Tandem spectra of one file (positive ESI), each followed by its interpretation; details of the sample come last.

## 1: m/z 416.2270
145.0517|0.063,159.0685|0.302 C10H9NO+•,202.1071|0.306 C9H16NO4+,216.1240|1.000 C10H18NO4+,217.1266|0.069,416.2299|0.090 C20H34NO8+ precursor.
Result: Ion C20H34NO8+, likely [M+H]+ of C20H33NO8; structure open. Confidence 0.95. Elutes at 170 s.
Candidates for C20H33NO8 [M+H]+, with the chance of each: COC(=O)CCC(=O)OCCN1C(C)(C)CC(OC(=O)CCC(=O)O)CC1(C)C (in silico) 0.17; something else 0.83

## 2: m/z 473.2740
116.0763|0.150,120.0840|0.194,175.1506|0.046,213.1251|1.000 C10H17N2O3+,214.0651|0.041,214.1240|0.098 C14H16NO+,216.1280|0.100 C13H16N2O+•,233.1657|0.138 C14H21N2O+,260.1149|0.087,454.2542|0.041.
Result: Ion C25H37N4O5+, likely [M+H]+ of C25H36N4O5; structure open. Likely class: Polypeptides. Confidence 0.91. Elutes at 179 s.
Candidates for C25H36N4O5 [M+H]+, with the chance of each: Ile-Phe-Pro-Pro, CCC(C)C(N)C(=O)NC(Cc1ccccc1)C(=O)N1CCCC1C(=O)N1CCCC1C(=O)O 0.11; CCC(C)C(NC(=O)C(N)Cc1ccccc1)C(=O)N1CCCC1C(=O)N1CCCC1C(=O)O (in silico) 0.11; CC(C)CC(NC(=O)C(N)Cc1ccccc1)C(=O)N1CCCC1C(=O)N1CCCC1C(=O)O (in silico) 0.09; something else 0.69

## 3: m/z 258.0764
121.0333|0.045,123.0476|0.137,137.0260|0.122,148.0425|0.113,149.0254|0.082 C8H5O3+ loss of C6H7NO,150.0346|0.044,164.0359|0.056 C8H6NO3+ loss of C6H6O,184.0768|0.046 C12H10NO+ loss of C2H2O3,188.0726|0.052 C11H10NO2+ loss of C3H2O2,212.0713|0.160 C13H10NO2+ loss of CH2O2,213.0556|0.313 C13H9O3+ loss of CH3NO,214.0566|0.089,215.0596|0.097,216.0661|0.058 C12H10NO3+ loss of C2H2O,230.0820|0.196 C13H12NO3+ loss of CO,240.0660|0.516 C14H10NO3+ loss of H2O,241.0694|0.114,258.0768|1.000 C14H12NO4+ precursor.
Result: Ion C14H12NO4+, likely [M+H]+ of C14H11NO4; structure open. Confidence 0.98. Elutes at 196 s.
Candidates for C14H11NO4 [M+H]+, with the chance of each: Clitocybin A, O=C1c2cc(O)cc(O)c2CN1c1ccc(O)cc1 0.15; something else 0.85

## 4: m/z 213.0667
158.0640|0.058,185.0719|1.000 C11H9N2O+ loss of CO,186.0581|0.262,187.0613|0.049,213.0664|0.760 C12H9N2O2+ precursor.
Result: [M+H]+, C12H8N2O2, Nc1cc2nc3ccccc3oc-2cc1=O, 2-Amino-3H-phenoxazin-3-one [level 2]. Elutes at 233 s.

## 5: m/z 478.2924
109.1083|0.144,111.0872|0.089,123.1200|0.152,135.1222|0.109,161.1006|0.147,163.1559|0.109,167.0817|0.082,168.0652|0.105 C8H10NO3+,189.1685|0.078,202.1173|0.084,312.3594|0.075,319.2023|0.092,323.1809|0.082,337.2729|1.000 C21H37O3+ loss of C2H8NO4P,338.2783|0.133,339.3026|0.085,351.1899|0.074,421.0714|0.105.
Result: [M+H]+ of LPE 18:2, C23H44NO7P (rule-based lipid annotation). Elutes at 343 s.

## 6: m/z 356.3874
100.1197|0.048,184.0742|0.136,206.1890|0.065,296.3305|0.397 C20H42N+ loss of C3H8O,297.3331|0.111,338.3775|1.000 C23H48N+ loss of H2O,339.3821|0.210,354.3715|0.080,354.4012|0.062,356.3860|0.211.
Result: Ion C23H50NO+, likely [M+H]+ of C23H49NO; structure open. Confidence 0.92. Elutes at 429 s.

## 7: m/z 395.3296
157.1032|0.817 C12H13+,159.1176|0.338 C12H15+,169.1022|0.307 C13H13+,171.1183|0.342 C13H15+,183.1194|0.473,185.1344|0.417 C14H17+,195.1166|0.297 C15H15+,197.1335|0.578 C15H17+ loss of C13H26O,199.1486|0.837 C15H19+ loss of C13H24O,209.1346|0.459 C16H17+ loss of C12H26O,211.1491|1.000 C16H19+ loss of C12H24O,213.1661|0.597 C16H21+ loss of C12H22O,223.1464|0.329,225.1639|0.460 C17H21+ loss of C11H22O,251.1794|0.730 C19H23+ loss of C9H20O,253.1968|0.504 C19H25+ loss of C9H18O,293.2276|0.379 C22H29+ loss of C6H14O,377.3208|0.328 C28H41+ loss of H2O.
Result: The ion is C28H43O+. Confidence 1.00. Elutes at 431 s.

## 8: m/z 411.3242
145.1046|0.052,173.0978|0.903 C12H13O+,174.1017|0.140,175.1138|0.205 C12H15O+,191.1080|1.000 C12H15O2+,192.1121|0.108,213.1275|0.056 C15H17O+ loss of C13H26O,215.1454|0.065 C15H19O+ loss of C13H24O,393.3127|0.114,411.3224|0.061.
Result: The ion is C28H43O2+. Likely class: Steroids and steroid derivatives. Confidence 1.00. Elutes at 466 s.

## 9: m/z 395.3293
157.1047|0.650,159.1185|0.335 C12H15+,169.1034|0.284 C13H13+,171.1195|0.257,183.1178|0.567 C14H15+,185.1346|0.270 C14H17+,195.1181|0.669 C15H15+,197.1328|0.535 C15H17+ loss of C13H26O,199.1494|0.612 C15H19+ loss of C13H24O,209.1338|0.782 C16H17+ loss of C12H26O,211.1491|1.000 C16H19+ loss of C12H24O,213.1648|0.341 C16H21+ loss of C12H22O,223.1495|0.536 C17H19+ loss of C11H24O,225.1656|0.367 C17H21+ loss of C11H22O,250.1718|0.248 C19H22+•,251.1802|0.718 C19H23+ loss of C9H20O,253.1950|0.521 C19H25+ loss of C9H18O,377.3222|0.721 C28H41+ loss of H2O.
Result: The ion is C28H43O+. Confidence 0.97. Elutes at 489 s.

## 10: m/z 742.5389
109.1058|0.051,135.1212|0.048,184.0751|0.061 C5H15NO4P+,263.2378|0.065 C18H31O+,265.2517|0.113,306.2800|0.050 C20H36NO+,308.2927|0.065,339.2898|0.041 C21H39O3+,601.5178|1.000,602.5206|0.418,603.5330|0.355,604.5381|0.098.
Result: The ion is C41H77NO8P+. Likely class: Glycerophospholipids. Confidence 0.99. Elutes at 493 s.

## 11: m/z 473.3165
249.0680|0.267 C13H14O3P+,250.0714|0.049,305.1299|0.677 C17H22O3P+ loss of C12H24,306.1326|0.104,361.1919|1.000 C21H30O3P+ loss of C8H16,362.1941|0.231,417.2543|0.124 C25H38O3P+ loss of C4H8.
Result: Ion C29H46O3P+, likely [M+H]+ of C29H45O3P; structure open. Likely class: Benzene and substituted derivatives. Confidence 0.94. Elutes at 507 s.
Candidates for C29H45O3P [M+H]+, with the chance of each: CC(C)(C)c1ccc(OP(C)(=O)Oc2ccc(C(C)(C)C)cc2C(C)(C)C)c(C(C)(C)C)c1 0.25; bis(2,4-ditert-butylphenyl) methyl phosphite, COP(Oc1ccc(C(C)(C)C)cc1C(C)(C)C)Oc1ccc(C(C)(C)C)cc1C(C)(C)C 0.14; Cc1cc(C(C)(C)C)c(OP(O)Oc2ccc(C(C)(C)C)cc2C(C)(C)C)c(C(C)(C)C)c1 0.11; something else 0.50

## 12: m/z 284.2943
95.0904|0.009,96.0887|0.008,97.1032|0.010,98.1013|0.022,111.1217|0.011,112.1153|0.016,224.2392|0.009 C15H30N+ loss of C3H8O,252.2759|0.009,266.2843|0.193 C18H36N+ loss of H2O,267.2917|0.031,284.2945|1.000 C18H38NO+ precursor.
Result: Ion C18H38NO+, likely [M+H]+ of C18H37NO; structure open. Confidence 0.94. Elutes at 510 s.
Candidates for C18H37NO [M+H]+, with the chance of each: N-octadecylidenehydroxylamine, CCCCCCCCCCCCCCCCCC=NO 0.32; N-octadecan-2-ylidenehydroxylamine, CCCCCCCCCCCCCCCCC(C)=NO 0.13; something else 0.55

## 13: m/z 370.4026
282.3149|1.000 C19H40N+ loss of C5H12O,283.3202|0.196,284.3306|0.069 C19H42N+ loss of C5H10O,300.3264|0.569 C19H42NO+ loss of C5H10,301.3289|0.115,370.4014|0.088.
Result: The ion is C24H52NO+. Likely class: Organonitrogen compounds. Confidence 0.99. Elutes at 678 s.

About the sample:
Species: Trachymyrmex septentrionalis
Instrument: impact
Extract: dichloromethane-methanol 2:1
Treatment: Trichoderma sp. JKS1884
Title: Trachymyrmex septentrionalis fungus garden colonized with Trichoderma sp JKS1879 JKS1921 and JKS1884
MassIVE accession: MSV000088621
